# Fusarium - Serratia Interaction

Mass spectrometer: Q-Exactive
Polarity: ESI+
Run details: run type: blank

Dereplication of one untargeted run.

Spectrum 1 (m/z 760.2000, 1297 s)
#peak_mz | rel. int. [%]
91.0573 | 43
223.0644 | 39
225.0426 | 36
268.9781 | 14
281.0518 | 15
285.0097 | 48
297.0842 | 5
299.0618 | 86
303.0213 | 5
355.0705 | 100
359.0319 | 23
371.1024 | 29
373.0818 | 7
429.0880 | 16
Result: Unassigned.

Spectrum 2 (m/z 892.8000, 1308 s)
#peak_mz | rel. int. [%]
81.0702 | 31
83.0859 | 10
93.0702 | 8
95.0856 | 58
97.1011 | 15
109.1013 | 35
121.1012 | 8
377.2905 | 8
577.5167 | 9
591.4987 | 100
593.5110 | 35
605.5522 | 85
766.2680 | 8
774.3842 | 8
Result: Ion formula probably C55H106NO7+.
Peak formulas, by exact mass: 81.0702 = C6H9+; 83.0859 = C6H11+; 93.0702 = C7H9+; 95.0856 = C7H11+; 97.1011 = C7H13+; 109.1013 = C8H13+; 121.1012 = C9H13+; 377.2905 = C20H41O6+; 591.4987 = C37H67O5+; 605.5522 = C39H73O4+

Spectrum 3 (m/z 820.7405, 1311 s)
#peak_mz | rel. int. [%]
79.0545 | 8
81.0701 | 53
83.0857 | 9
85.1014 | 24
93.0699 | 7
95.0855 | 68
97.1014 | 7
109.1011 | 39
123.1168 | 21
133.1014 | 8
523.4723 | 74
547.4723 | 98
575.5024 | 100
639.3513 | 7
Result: triacylglycerol; TG 48:2; C51H94O6; [M+NH4]+.
Peak formulas, by exact mass: 79.0545 = C6H7+; 81.0701 = C6H9+; 83.0857 = C6H11+; 85.1014 = C6H13+; 93.0699 = C7H9+; 95.0855 = C7H11+; 97.1014 = C7H13+; 109.1011 = C8H13+; 123.1168 = C9H15+; 133.1014 = C10H13+; 523.4723 = C33H63O4+; 547.4723 = C35H63O4+; 575.5024 = C37H67O4+

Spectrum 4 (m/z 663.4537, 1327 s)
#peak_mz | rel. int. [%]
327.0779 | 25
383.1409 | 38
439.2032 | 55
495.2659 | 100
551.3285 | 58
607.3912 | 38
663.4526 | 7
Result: [M+H]+ of Tris(2,4-di-tert-butylphenyl)phosphate (C42H63O4P); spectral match. c1(C(C)(C)C)ccc(OP(=O)(Oc2ccc(C(C)(C)C)cc2C(C)(C)C)Oc2ccc(C(C)(C)C)cc2C(C)(C)C)c(C(C)(C)C)c1. (Organic acids and derivatives / Organic phosphoric acids and derivatives).
Peak formulas, by exact mass: 383.1409 = C22H24O4P+; 439.2032 = C26H32O4P+; 495.2659 = C30H40O4P+; 551.3285 = C34H48O4P+; 607.3912 = C38H56O4P+ loss of C4H8; 663.4526 = C42H64O4P+ precursor

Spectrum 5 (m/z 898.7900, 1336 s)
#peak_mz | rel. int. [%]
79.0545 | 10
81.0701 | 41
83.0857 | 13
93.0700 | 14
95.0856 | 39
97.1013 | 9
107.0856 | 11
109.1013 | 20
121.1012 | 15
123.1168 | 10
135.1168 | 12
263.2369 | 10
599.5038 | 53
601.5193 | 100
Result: Lipid: TG 54:5 (C57H100O6, [M+NH4]+).
Peak formulas, by exact mass: 79.0545 = C6H7+; 81.0701 = C6H9+; 83.0857 = C6H11+; 93.0700 = C7H9+; 95.0856 = C7H11+; 97.1013 = C7H13+; 107.0856 = C8H11+; 109.1013 = C8H13+; 121.1012 = C9H13+; 123.1168 = C9H15+; 135.1168 = C10H15+; 263.2369 = C18H31O+; 599.5038 = C39H67O4+; 601.5193 = C39H69O4+

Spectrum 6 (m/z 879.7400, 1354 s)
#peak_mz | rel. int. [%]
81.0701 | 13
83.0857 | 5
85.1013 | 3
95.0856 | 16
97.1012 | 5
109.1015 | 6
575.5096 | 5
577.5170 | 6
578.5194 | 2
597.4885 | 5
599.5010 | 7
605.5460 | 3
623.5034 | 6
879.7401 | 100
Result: C55H100NaO6+; most likely C55H100O6 as [M+Na]+. No structure assigned. Class: Glycerolipids. Estimated probability 0.93.
Peak formulas, by exact mass: 81.0701 = C6H9+; 83.0857 = C6H11+; 85.1013 = C6H13+; 95.0856 = C7H11+; 97.1012 = C7H13+; 109.1015 = C8H13+; 577.5170 = C35H70NaO4+; 599.5010 = C37H68NaO4+; 605.5460 = C37H74NaO4+; 623.5034 = C39H68NaO4+; 879.7401 = C55H100NaO6+ precursor

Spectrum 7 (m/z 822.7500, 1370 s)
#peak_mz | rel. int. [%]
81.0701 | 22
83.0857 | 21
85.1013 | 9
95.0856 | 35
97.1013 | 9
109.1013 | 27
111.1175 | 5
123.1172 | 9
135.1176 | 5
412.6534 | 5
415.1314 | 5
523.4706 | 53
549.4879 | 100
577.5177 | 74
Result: C51H100NO6+; most likely C51H96O6 as [M+NH4]+. No structure assigned. Class: Glycerolipids. Estimated probability 0.94.
Peak formulas, by exact mass: 81.0701 = C6H9+; 83.0857 = C6H11+; 85.1013 = C6H13+; 95.0856 = C7H11+; 97.1013 = C7H13+; 109.1013 = C8H13+; 111.1175 = C8H15+; 123.1172 = C9H15+; 135.1176 = C10H15+; 523.4706 = C33H63O4+; 549.4879 = C35H65O4+; 577.5177 = C37H69O4+
